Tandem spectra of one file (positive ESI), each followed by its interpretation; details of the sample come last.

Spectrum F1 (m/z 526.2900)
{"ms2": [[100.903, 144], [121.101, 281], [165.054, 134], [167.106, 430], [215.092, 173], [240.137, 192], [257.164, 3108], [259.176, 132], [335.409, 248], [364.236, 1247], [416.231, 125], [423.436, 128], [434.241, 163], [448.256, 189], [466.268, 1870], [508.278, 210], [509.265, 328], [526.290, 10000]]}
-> Likely formula C29H39N3O6 ([M+H]+, ion C29H40N3O6+). Likely class: Plumeran-type alkaloids. Confidence 0.91. Retention time: 3.5 min.
Peak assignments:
- m/z 526.290 C29H40N3O6+ precursor
- m/z 509.265 C29H37N2O6+ (loss of NH3)
- m/z 466.268 C27H36N3O4+ (loss of C2H4O2)
- m/z 364.236 C20H32N2O4+•
- m/z 257.164 C16H21N2O+
- m/z 215.092 C10H15O5+
- m/z 167.106 C10H15O2+
- m/z 121.101 C9H13+

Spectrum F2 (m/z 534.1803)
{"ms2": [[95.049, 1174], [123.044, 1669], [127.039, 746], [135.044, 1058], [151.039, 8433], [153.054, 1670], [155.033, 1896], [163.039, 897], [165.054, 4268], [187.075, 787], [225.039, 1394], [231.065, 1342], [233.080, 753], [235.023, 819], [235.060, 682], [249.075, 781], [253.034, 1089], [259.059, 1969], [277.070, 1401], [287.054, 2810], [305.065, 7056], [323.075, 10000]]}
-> Likely formula C22H28O14 ([M+NH4]+, ion C22H32NO14+). Confidence 0.99. Retention time: 3.8 min.
Peak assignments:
- m/z 323.075 C15H15O8+
- m/z 287.054 C15H11O6+
- m/z 277.070 C14H13O6+
- m/z 259.059 C14H11O5+
- m/z 253.034 C11H9O7+
- m/z 249.075 C13H13O5+
- m/z 235.060 C12H11O5+
- m/z 235.023 C11H7O6+
- m/z 233.080 C13H13O4+
- m/z 231.065 C13H11O4+
- m/z 225.039 C10H9O6+
- m/z 187.075 C12H11O2+
- m/z 165.054 C9H9O3+
- m/z 163.039 C9H7O3+
- m/z 155.033 C7H7O4+
- m/z 153.054 C8H9O3+
- m/z 151.039 C8H7O3+
- m/z 135.044 C8H7O2+
- m/z 127.039 C6H7O3+
- m/z 123.044 C7H7O2+
- m/z 95.049 C6H7O+

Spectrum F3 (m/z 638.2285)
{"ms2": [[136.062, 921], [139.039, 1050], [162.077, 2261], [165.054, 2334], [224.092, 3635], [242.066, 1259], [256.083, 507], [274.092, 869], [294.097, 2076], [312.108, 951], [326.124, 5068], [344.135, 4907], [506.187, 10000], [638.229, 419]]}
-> Ion formula probably C26H40NO17+. Confidence 0.53. Retention time: 3.9 min.
Peak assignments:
- m/z 638.229 C26H40NO17+ precursor
- m/z 506.187 C21H32NO13+
- m/z 344.135 C15H22NO8+
- m/z 326.124 C15H20NO7+
- m/z 312.108 C14H18NO7+
- m/z 294.097 C14H16NO6+
- m/z 274.092 C11H16NO7+
- m/z 256.083 C11H14NO6+
- m/z 242.066 C10H12NO6+
- m/z 224.092 C11H14NO4+
- m/z 165.054 C9H9O3+
- m/z 162.077 C6H12NO4+
- m/z 139.039 C7H7O3+
- m/z 136.062 C4H10NO4+

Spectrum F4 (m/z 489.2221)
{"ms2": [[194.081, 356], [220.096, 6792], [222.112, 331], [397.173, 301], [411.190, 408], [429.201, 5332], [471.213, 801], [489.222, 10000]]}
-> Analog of Vindoline (CCC12C=CCN3CCC4(c5ccc(OC)cc5N(C)C4C(O)(C(=O)OC)C1OC(C)=O)C32); mass difference +31.9898, +O2. 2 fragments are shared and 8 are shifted. Formula C25H32N2O8, [M+H]+. Suggests two more oxygens. The link is tentative. Retention time: 4.1 min.
Peak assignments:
- m/z 489.222 C25H33N2O8+ precursor
- m/z 471.213 C25H31N2O7+ (loss of H2O)
- m/z 429.201 C23H29N2O6+ (loss of C2H4O2)
- m/z 411.190 C23H27N2O5+ (loss of C2H6O3)
- m/z 222.112 C12H16NO3+
- m/z 220.096 C12H14NO3+
- m/z 194.081 C10H12NO3+

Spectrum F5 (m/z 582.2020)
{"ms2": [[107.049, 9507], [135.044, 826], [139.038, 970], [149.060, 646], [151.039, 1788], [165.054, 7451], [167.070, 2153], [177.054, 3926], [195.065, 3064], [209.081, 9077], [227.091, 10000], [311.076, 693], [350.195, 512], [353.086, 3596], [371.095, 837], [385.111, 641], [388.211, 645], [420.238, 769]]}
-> Likely formula C23H32O16 ([M+NH4]+, ion C23H36NO16+). Confidence 0.99. Retention time: 4.1 min.
Peak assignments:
- m/z 350.195 C19H28NO5+
- m/z 311.076 C14H15O8+
- m/z 227.091 C11H15O5+
- m/z 209.081 C11H13O4+
- m/z 195.065 C10H11O4+
- m/z 177.054 C10H9O3+
- m/z 167.070 C9H11O3+
- m/z 165.054 C9H9O3+
- m/z 151.039 C8H7O3+
- m/z 149.060 C9H9O2+
- m/z 139.038 C7H7O3+
- m/z 135.044 C8H7O2+
- m/z 107.049 C7H7O+

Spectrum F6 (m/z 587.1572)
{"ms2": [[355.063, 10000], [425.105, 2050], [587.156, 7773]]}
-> Likely formula C23H32O16 ([M+Na]+, ion C23H32NaO16+). This ion alone may not settle the call. Confidence 0.92. Retention time: 4.2 min.
Peak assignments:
- m/z 587.156 C23H32NaO16+ precursor
- m/z 425.105 C17H22NaO11+
- m/z 355.063 C13H16NaO10+

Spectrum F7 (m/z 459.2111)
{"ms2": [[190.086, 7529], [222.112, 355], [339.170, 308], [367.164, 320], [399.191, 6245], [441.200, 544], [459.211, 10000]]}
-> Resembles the [M+H]+ spectrum of Vindoline (CCC12C=CCN3CCC4(c5ccc(OC)cc5N(C)C4C(O)(C(=O)OC)C1OC(C)=O)C32, m/z 457.2333); the precursor differs by +O -CH2. 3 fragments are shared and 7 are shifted. Formula C24H30N2O7, [M+H]+. The formula is firmer than the structure. Retention time: 4.2 min.
Peak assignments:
- m/z 459.211 C24H31N2O7+ precursor
- m/z 441.200 C24H29N2O6+ (loss of H2O)
- m/z 399.191 C22H27N2O5+ (loss of C2H4O2)
- m/z 367.164 C21H23N2O4+ (loss of C3H8O3)
- m/z 339.170 C20H23N2O3+
- m/z 222.112 C12H16NO3+
- m/z 190.086 C11H12NO2+

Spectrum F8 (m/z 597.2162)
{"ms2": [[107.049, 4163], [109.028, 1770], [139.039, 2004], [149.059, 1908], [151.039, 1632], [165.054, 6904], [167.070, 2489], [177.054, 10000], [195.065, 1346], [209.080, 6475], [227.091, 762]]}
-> Ion formula C28H37O14+; adduct and structure open. Confidence 0.99. Retention time: 4.3 min.
Peak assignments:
- m/z 227.091 C11H15O5+
- m/z 209.080 C11H13O4+
- m/z 195.065 C10H11O4+
- m/z 177.054 C10H9O3+
- m/z 167.070 C9H11O3+
- m/z 165.054 C9H9O3+
- m/z 151.039 C8H7O3+
- m/z 149.059 C9H9O2+
- m/z 139.039 C7H7O3+
- m/z 109.028 C6H5O2+
- m/z 107.049 C7H7O+

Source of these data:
Sample origin: Catharanthus roseus
MS platform: Orbitrap Fusion
Study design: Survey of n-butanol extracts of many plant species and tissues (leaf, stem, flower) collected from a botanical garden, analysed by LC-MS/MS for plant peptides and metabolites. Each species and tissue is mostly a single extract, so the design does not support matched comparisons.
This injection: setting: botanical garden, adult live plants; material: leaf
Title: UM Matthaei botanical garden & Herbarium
Tags: Plant peptides
